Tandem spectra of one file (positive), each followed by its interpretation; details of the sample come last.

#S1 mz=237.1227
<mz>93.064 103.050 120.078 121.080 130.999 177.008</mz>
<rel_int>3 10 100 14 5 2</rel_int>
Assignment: Likely formula C12H16N2O3 ([M+H]+, ion C12H17N2O3+). Elutes at 80 s.
Peak assignments: 103.050 C3H7N2O2+

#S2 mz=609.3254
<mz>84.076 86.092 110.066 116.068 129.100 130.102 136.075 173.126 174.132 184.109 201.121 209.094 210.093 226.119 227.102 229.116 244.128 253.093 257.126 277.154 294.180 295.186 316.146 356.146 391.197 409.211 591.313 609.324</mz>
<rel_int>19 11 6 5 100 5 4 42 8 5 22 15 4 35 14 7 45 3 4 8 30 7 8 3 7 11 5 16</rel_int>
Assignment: Likely formula C28H44N6O9 ([M+H]+, ion C28H45N6O9+). Elutes at 200 s.
Peak assignments: 609.324 C28H45N6O9+ (precursor); 591.313 C28H43N6O8+; 409.211 C19H29N4O6+; 294.180 C15H24N3O3+; 277.154 C15H21N2O3+; 244.128 C10H18N3O4+; 226.119 C10H16N3O3+
Candidates for C28H44N6O9 [M+H]+, with the chance of each: CC(C)CC(NC(=O)C(N)CO)C(=O)NC(CC(=O)O)C(=O)NC(CCCCN)C(=O)NC(Cc1ccccc1)C(=O)O (in silico) (7%); CCC(C)C(NC(=O)C(N)CO)C(=O)NC(CC(=O)O)C(=O)NC(CCCCN)C(=O)NC(Cc1ccccc1)C(=O)O (in silico) (6%); something else (87%)

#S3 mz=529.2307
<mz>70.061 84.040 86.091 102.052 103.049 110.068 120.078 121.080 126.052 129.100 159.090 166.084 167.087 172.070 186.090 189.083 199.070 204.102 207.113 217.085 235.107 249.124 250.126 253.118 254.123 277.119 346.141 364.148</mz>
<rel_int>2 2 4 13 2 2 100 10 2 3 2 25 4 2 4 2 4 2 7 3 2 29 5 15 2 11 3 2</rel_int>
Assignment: The ion is C26H33N4O8+. Elutes at 225 s.
Peak assignments: 253.118 C12H17N2O4+; 249.124 C13H17N2O3+; 207.113 C11H15N2O2+; 199.070 C8H11N2O4+

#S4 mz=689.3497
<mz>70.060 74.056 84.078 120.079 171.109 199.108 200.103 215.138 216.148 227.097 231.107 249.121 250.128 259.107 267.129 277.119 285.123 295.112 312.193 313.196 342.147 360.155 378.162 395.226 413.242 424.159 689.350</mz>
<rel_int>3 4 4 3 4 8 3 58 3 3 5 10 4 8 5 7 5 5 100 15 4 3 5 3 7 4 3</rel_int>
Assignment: Likely formula C33H48N6O10 ([M+H]+, ion C33H49N6O10+). Class: Polypeptides. Elutes at 237 s.
Peak assignments: 689.350 C33H49N6O10+ (precursor); 285.123 C16H17N2O3+; 267.129 C8H19N4O6+; 259.107 C14H15N2O3+; 231.107 C8H15N4O4+; 215.138 C10H19N2O3+; 199.108 C9H15N2O3+
Candidates for C33H48N6O10 [M+H]+, with the chance of each: CC(C)C(NC(=O)C1CCCN1C(=O)C1CCCN1C(=O)C(NC(=O)C(Cc1ccccc1)NC(=O)C(N)CCC(=O)O)C(C)O)C(=O)O (in silico) (21%); something else (79%)

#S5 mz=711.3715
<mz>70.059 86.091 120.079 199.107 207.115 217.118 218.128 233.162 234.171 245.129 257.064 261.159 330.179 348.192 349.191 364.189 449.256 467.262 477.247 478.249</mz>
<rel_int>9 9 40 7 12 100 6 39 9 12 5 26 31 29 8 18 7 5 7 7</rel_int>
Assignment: Likely formula C36H50N6O9 ([M+H]+, ion C36H51N6O9+). Elutes at 273 s.
Peak assignments: 478.249 C19H36N5O9+; 261.159 C15H21N2O2+; 245.129 C14H17N2O2+; 218.128 C12H16N3O+; 207.115 C16H15+; 199.107 C9H15N2O3+; 120.079 C8H10N+

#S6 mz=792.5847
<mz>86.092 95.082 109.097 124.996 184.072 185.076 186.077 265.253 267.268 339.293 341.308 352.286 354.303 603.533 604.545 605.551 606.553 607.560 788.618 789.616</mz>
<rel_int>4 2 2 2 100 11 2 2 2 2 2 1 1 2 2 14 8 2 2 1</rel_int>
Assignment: Level 3: PC O-38:6 | C46H82NO7P | [M+H]+. Only the total of carbons and double bonds is known. Elutes at 621 s.
Peak assignments: 606.553 C35H77NO4P+; 605.551 C39H73O4+; 184.072 C5H15NO4P+

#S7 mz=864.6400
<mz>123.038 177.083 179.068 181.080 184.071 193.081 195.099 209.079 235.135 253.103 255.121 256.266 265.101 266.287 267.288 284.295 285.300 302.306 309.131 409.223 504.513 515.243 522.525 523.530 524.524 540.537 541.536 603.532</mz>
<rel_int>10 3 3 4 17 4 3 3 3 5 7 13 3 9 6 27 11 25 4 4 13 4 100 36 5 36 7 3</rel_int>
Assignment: Likely formula C46H89NO13 ([M+H]+, ion C46H90NO13+). Class: Sphingolipids. Elutes at 701 s.
Peak assignments: 540.537 C34H70NO3+; 522.525 C34H68NO2+; 504.513 C34H66NO+; 302.306 C18H40NO2+; 284.295 C18H38NO+; 255.121 C13H19O5+

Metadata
Organism or sample type: Homo sapiens
Instrument: maXis
Preparation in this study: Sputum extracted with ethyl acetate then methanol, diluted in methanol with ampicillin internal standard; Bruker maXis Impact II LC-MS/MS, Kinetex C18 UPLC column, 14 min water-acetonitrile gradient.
Sample metadata: extract: ethyl acetate and methanol; material: sputum; clinical group: cystic fibrosis; method: Bruker maXis Impact II, C18 reversed-phase LC-MS/MS
Study: Longitudinal CF Sputum Samples
Keywords: Cystic Fibrosis
Repository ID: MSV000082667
